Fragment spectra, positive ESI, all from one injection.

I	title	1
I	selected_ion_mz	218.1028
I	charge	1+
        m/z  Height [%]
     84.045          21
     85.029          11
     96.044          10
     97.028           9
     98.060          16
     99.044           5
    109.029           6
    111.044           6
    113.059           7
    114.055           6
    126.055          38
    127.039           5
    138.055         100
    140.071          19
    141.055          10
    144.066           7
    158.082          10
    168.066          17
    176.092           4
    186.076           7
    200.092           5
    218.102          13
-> Ion formula C9H16NO5+; adduct and structure open. RT 1.0 min.
Peaks:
218.102 = C9H16NO5+ precursor
200.092 = C9H14NO4+ (H2O lost)
186.076 = C8H12NO4+ (CH4O lost)
168.066 = C8H10NO3+ (CH6O2 lost)
158.082 = C7H12NO3+ (C2H4O2 lost)
144.066 = C6H10NO3+ (C3H6O2 lost)
141.055 = C7H9O3+ (C2H7NO2 lost)
140.071 = C7H10NO2+ (C2H6O3 lost)
138.055 = C7H8NO2+ (C2H8O3 lost)
127.039 = C6H7O3+ (C3H9NO2 lost)
126.055 = C6H8NO2+ (C3H8O3 lost)
114.055 = C5H8NO2+ (C4H8O3 lost)
113.059 = C6H9O2+ (C3H7NO3 lost)
111.044 = C6H7O2+ (C3H9NO3 lost)
109.029 = C6H5O2+ (C3H11NO3 lost)
99.044 = C5H7O2+ (C4H9NO3 lost)
98.060 = C5H8NO+ (C4H8O4 lost)
97.028 = C5H5O2+ (C4H11NO3 lost)
96.044 = C5H6NO+ (C4H10O4 lost)
85.029 = C4H5O2+ (C5H11NO3 lost)
84.045 = C4H6NO+ (C5H10O4 lost)

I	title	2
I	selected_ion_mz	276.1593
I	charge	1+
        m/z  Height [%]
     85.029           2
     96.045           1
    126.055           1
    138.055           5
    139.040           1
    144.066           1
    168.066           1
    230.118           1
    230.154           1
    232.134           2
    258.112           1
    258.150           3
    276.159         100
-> Ion formula C16H22NO3+; adduct and structure open. RT 0.8 min.
Peaks:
276.159 = C16H22NO3+ precursor
232.134 = C14H18NO2+ (C2H4O lost)
230.154 = C15H20NO+ (CH2O2 lost)
230.118 = C14H16NO2+ (C2H6O lost)
168.066 = C8H10NO3+ (C8H12 lost)
144.066 = C6H10NO3+ (C10H12 lost)
138.055 = C7H8NO2+ (C9H14O lost)
126.055 = C6H8NO2+ (C10H14O lost)
96.045 = C5H6NO+ (C11H16O2 lost)
85.029 = C4H5O2+ (C12H17NO lost)

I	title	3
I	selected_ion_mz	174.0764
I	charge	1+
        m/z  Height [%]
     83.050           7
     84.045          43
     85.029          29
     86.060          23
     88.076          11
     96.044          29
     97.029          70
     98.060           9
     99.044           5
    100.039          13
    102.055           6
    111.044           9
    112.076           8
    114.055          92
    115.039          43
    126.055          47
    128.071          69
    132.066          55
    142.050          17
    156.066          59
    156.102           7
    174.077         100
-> Ion formula C7H12NO4+; adduct and structure open. RT 0.9 min.
Peaks:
174.077 = C7H12NO4+ precursor
156.066 = C7H10NO3+ (H2O lost)
142.050 = C6H8NO3+ (CH4O lost)
132.066 = C5H10NO3+ (C2H2O lost)
128.071 = C6H10NO2+ (CH2O2 lost)
126.055 = C6H8NO2+ (CH4O2 lost)
115.039 = C5H7O3+ (C2H5NO lost)
114.055 = C5H8NO2+ (C2H4O2 lost)
112.076 = C6H10NO+ (CH2O3 lost)
111.044 = C6H7O2+ (CH5NO2 lost)
102.055 = C4H8NO2+ (C3H4O2 lost)
100.039 = C4H6NO2+ (C3H6O2 lost)
99.044 = C5H7O2+ (C2H5NO2 lost)
98.060 = C5H8NO+ (C2H4O3 lost)
97.029 = C5H5O2+ (C2H7NO2 lost)
96.044 = C5H6NO+ (C2H6O3 lost)
88.076 = C4H10NO+ (C3H2O3 lost)
86.060 = C4H8NO+ (C3H4O3 lost)
85.029 = C4H5O2+ (C3H7NO2 lost)
84.045 = C4H6NO+ (C3H6O3 lost)
83.050 = C5H7O+ (C2H5NO3 lost)

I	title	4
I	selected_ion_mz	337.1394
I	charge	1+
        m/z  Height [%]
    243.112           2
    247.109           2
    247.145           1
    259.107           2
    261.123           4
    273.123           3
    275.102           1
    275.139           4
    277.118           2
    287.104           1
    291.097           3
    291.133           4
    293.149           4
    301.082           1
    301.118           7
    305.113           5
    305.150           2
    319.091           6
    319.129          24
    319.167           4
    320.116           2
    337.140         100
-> Tentative composition C16H21N2O6+. RT 0.8 min.
Peaks:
337.140 = C16H21N2O6+ precursor
319.129 = C16H19N2O5+ (H2O lost)
305.113 = C15H17N2O5+ (CH4O lost)
301.118 = C16H17N2O4+ (2 H2O lost)
293.149 = C15H21N2O4+ (CO2 lost)
291.133 = C15H19N2O4+ (CH2O2 lost)
291.097 = C14H15N2O5+ (C2H6O lost)
287.104 = C15H15N2O4+ (CH6O2 lost)
277.118 = C14H17N2O4+ (C2H4O2 lost)
275.139 = C15H19N2O3+ (CH2O3 lost)
275.102 = C14H15N2O4+ (C2H6O2 lost)
273.123 = C15H17N2O3+ (CH2O2 + H2O lost)
261.123 = C14H17N2O3+ (C2H4O3 lost)
247.145 = C14H19N2O2+ (C2H2O4 lost)
243.112 = C14H15N2O2+ (C2H6O4 lost)

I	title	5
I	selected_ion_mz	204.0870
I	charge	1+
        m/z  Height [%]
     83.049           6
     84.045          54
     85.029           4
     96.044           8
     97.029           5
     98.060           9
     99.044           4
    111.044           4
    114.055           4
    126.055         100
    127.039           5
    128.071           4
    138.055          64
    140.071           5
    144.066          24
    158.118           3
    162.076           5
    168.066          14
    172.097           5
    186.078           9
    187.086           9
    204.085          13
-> Ion formula C8H14NO5+; adduct and structure open. RT 1.0 min.
Peaks:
204.085 = C8H14NO5+ precursor
168.066 = C8H10NO3+ (2 H2O lost)
162.076 = C6H12NO4+ (C2H2O lost)
144.066 = C6H10NO3+ (C2H4O2 lost)
140.071 = C7H10NO2+ (CH2O2 + H2O lost)
138.055 = C7H8NO2+ (CH6O3 lost)
128.071 = C6H10NO2+ (C2H4O3 lost)
127.039 = C6H7O3+ (C2H7NO2 lost)
126.055 = C6H8NO2+ (C2H6O3 lost)
114.055 = C5H8NO2+ (C3H6O3 lost)
111.044 = C6H7O2+ (C2H7NO3 lost)
99.044 = C5H7O2+ (C3H7NO3 lost)
98.060 = C5H8NO+ (C3H6O4 lost)
97.029 = C5H5O2+ (C3H9NO3 lost)
96.044 = C5H6NO+ (C3H8O4 lost)
84.045 = C4H6NO+ (C4H8O4 lost)
83.049 = C5H7O+ (C3H7NO4 lost)

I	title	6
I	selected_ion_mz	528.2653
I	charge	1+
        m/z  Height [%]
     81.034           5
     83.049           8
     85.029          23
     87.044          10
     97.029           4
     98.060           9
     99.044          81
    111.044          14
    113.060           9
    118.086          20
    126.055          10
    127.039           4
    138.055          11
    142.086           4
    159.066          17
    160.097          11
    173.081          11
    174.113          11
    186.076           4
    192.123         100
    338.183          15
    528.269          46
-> C22H42NO13+; most likely C22H41NO13 as [M+H]+. No structure assigned. Likely class: Organooxygen compounds. RT 1.0 min.
Peaks:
528.269 = C22H42NO13+ precursor
192.123 = C8H18NO4+
186.076 = C8H12NO4+
174.113 = C8H16NO3+
173.081 = C8H13O4+
160.097 = C7H14NO3+
159.066 = C7H11O4+
142.086 = C7H12NO2+
138.055 = C7H8NO2+
127.039 = C6H7O3+
126.055 = C6H8NO2+
118.086 = C5H12NO2+
113.060 = C6H9O2+
111.044 = C6H7O2+
99.044 = C5H7O2+
98.060 = C5H8NO+
97.029 = C5H5O2+
87.044 = C4H7O2+
85.029 = C4H5O2+
83.049 = C5H7O+
81.034 = C5H5O+

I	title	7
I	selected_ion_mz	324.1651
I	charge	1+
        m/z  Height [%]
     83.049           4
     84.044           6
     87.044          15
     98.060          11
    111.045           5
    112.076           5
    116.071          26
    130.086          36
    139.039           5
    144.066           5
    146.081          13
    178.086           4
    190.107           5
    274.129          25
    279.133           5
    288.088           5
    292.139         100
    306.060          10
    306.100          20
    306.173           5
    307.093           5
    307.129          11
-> C13H26NO8+; most likely C13H25NO8 as [M+H]+. No structure assigned. Likely class: Organooxygen compounds. RT 1.0 min.
Peaks:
292.139 = C12H22NO7+ (CH4O lost)
274.129 = C12H20NO6+ (CH6O2 lost)
190.107 = C8H16NO4+ (C5H10O4 lost)
178.086 = C10H12NO2+ (C3H14O6 lost)
146.081 = C6H12NO3+ (C7H14O5 lost)
144.066 = C6H10NO3+ (C7H16O5 lost)
139.039 = C7H7O3+ (C6H19NO5 lost)
130.086 = C6H12NO2+ (C7H14O6 lost)
116.071 = C5H10NO2+
112.076 = C6H10NO+
111.045 = C6H7O2+
98.060 = C5H8NO+
87.044 = C4H7O2+
84.044 = C4H6NO+
83.049 = C5H7O+

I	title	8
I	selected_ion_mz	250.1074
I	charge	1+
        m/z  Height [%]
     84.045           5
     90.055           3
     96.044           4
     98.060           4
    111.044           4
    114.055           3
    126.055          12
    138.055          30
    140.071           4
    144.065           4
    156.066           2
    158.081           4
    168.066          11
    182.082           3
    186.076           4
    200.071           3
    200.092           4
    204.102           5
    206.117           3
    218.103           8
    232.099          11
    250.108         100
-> Ion formula C13H16NO4+; adduct and structure open. RT 1.0 min.
Peaks:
250.108 = C13H16NO4+ precursor
206.117 = C12H16NO2+ (CO2 lost)
204.102 = C12H14NO2+ (CH2O2 lost)
200.092 = C9H14NO4+ (C4H2 lost)
200.071 = C12H10NO2+ (CH6O2 lost)
186.076 = C8H12NO4+ (C5H4 lost)
182.082 = C9H12NO3+ (C4H4O lost)
168.066 = C8H10NO3+ (C5H6O lost)
158.081 = C7H12NO3+ (C6H4O lost)
156.066 = C7H10NO3+ (C6H6O lost)
144.065 = C6H10NO3+ (C7H6O lost)
140.071 = C7H10NO2+ (C6H6O2 lost)
138.055 = C7H8NO2+ (C6H8O2 lost)
126.055 = C6H8NO2+ (C7H8O2 lost)
114.055 = C5H8NO2+ (C8H8O2 lost)
111.044 = C6H7O2+ (C7H9NO2 lost)
98.060 = C5H8NO+ (C8H8O3 lost)
96.044 = C5H6NO+ (C8H10O3 lost)
90.055 = C3H8NO2+ (C10H8O2 lost)
84.045 = C4H6NO+ (C9H10O3 lost)

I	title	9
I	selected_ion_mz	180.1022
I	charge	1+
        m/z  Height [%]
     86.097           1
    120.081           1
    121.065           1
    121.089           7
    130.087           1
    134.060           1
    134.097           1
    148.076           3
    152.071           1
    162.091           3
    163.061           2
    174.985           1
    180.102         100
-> C10H14NO2+; most likely C10H13NO2 as [M+H]+. No structure assigned. RT 0.9 min.
Peaks:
180.102 = C10H14NO2+ precursor
162.091 = C10H12NO+ (H2O lost)
152.071 = C8H10NO2+ (C2H4 lost)
148.076 = C9H10NO+ (CH4O lost)
134.097 = C9H12N+ (CH2O2 lost)
134.060 = C8H8NO+ (C2H6O lost)
130.087 = C6H12NO2+ (C4H2 lost)
121.089 = C8H11N+•
121.065 = C8H9O+ (C2H5NO lost)
120.081 = C8H10N+ (C2H4O2 lost)

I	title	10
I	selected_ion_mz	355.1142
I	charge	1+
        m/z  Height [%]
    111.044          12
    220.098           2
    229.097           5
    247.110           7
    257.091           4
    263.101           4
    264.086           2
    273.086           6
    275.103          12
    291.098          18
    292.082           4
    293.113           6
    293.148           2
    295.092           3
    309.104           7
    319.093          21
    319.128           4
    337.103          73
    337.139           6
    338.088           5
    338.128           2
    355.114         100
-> C15H19N2O8+; most likely C15H18N2O8 as [M+H]+. No structure assigned. RT 1.0 min.
Possible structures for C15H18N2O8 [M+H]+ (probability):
8% O=C(O)CCCC(NC=CC1=CC(C(=O)O)=NC(C(=O)O)C1)C(=O)O (in silico)
4% Nc1c(CC(=O)O)c(N)c(CC(=O)O)c(CC(=O)O)c1CCC(=O)O
3% Nc1c(CCC(=O)O)c(CC(=O)O)c(N)c(CC(=O)O)c1CC(=O)O
85% something else
Peaks:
355.114 = C15H19N2O8+ precursor
338.088 = C15H16NO8+ (NH3 lost)
337.103 = C15H17N2O7+ (H2O lost)
319.093 = C15H15N2O6+ (2 H2O lost)
295.092 = C13H15N2O6+ (C2H4O2 lost)
293.113 = C14H17N2O5+ (CH2O3 lost)
292.082 = C14H14NO6+ (CH5NO2 lost)
291.098 = C14H15N2O5+ (CH2O2 + H2O lost)
275.103 = C14H15N2O4+ (CH4O4 lost)
257.091 = C14H13N2O3+ (CH6O5 lost)
229.097 = C13H13N2O2+ (C2H6O6 lost)
111.044 = C6H7O2+

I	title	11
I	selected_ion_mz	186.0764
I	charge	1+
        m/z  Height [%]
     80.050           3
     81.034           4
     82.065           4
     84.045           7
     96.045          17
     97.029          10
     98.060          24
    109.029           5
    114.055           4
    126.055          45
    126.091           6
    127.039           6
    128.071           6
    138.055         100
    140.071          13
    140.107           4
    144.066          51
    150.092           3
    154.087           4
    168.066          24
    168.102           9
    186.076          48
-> Ion formula C8H12NO4+; adduct and structure open. Likely class: Organooxygen compounds. Possibly formed in the source. RT 0.9 min.
Peaks:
186.076 = C8H12NO4+ precursor
168.066 = C8H10NO3+ (H2O lost)
144.066 = C6H10NO3+ (C2H2O lost)
140.071 = C7H10NO2+ (CH2O2 lost)
138.055 = C7H8NO2+ (CH4O2 lost)
128.071 = C6H10NO2+ (C2H2O2 lost)
127.039 = C6H7O3+ (C2H5NO lost)
126.055 = C6H8NO2+ (C2H4O2 lost)
109.029 = C6H5O2+ (C2H7NO2 lost)
98.060 = C5H8NO+ (C3H4O3 lost)
97.029 = C5H5O2+ (C3H7NO2 lost)
96.045 = C5H6NO+ (C3H6O3 lost)
84.045 = C4H6NO+ (C4H6O3 lost)

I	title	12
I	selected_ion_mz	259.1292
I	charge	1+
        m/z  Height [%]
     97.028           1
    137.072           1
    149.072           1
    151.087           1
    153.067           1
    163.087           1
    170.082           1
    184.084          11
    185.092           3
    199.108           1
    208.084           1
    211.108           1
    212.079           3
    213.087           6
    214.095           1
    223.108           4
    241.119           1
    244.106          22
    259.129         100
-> C11H19N2O5+; most likely C11H18N2O5 as [M+H]+. No structure assigned. RT 0.9 min.
Possible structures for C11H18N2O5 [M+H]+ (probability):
29% aplysiapalythine C, CN=C1CC(O)(CO)CC(NCC(=O)O)=C1OC
6% COC1=C(NC=C(O)CO)CC(O)(CO)CC1=N (in silico)
65% something else
Peaks:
259.129 = C11H19N2O5+ precursor
244.106 = C10H16N2O5+•
241.119 = C11H17N2O4+ (H2O lost)
223.108 = C11H15N2O3+ (2 H2O lost)
213.087 = C9H13N2O4+ (C2H6O lost)
212.079 = C9H12N2O4+•
211.108 = C10H15N2O3+ (CH4O2 lost)
199.108 = C9H15N2O3+ (C2H4O2 lost)
185.092 = C8H13N2O3+ (C3H6O2 lost)
184.084 = C8H12N2O3+•
170.082 = C8H12NO3+ (C3H7NO2 lost)
151.087 = C8H11N2O+ (C3H8O4 lost)

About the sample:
Source given for the study: environmental samples
Acquired on: Q-Exactive
Preparation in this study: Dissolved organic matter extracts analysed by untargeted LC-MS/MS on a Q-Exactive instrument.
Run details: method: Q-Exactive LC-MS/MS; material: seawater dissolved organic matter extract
Project: DOM Scripps Pier - 02162016
Keywords: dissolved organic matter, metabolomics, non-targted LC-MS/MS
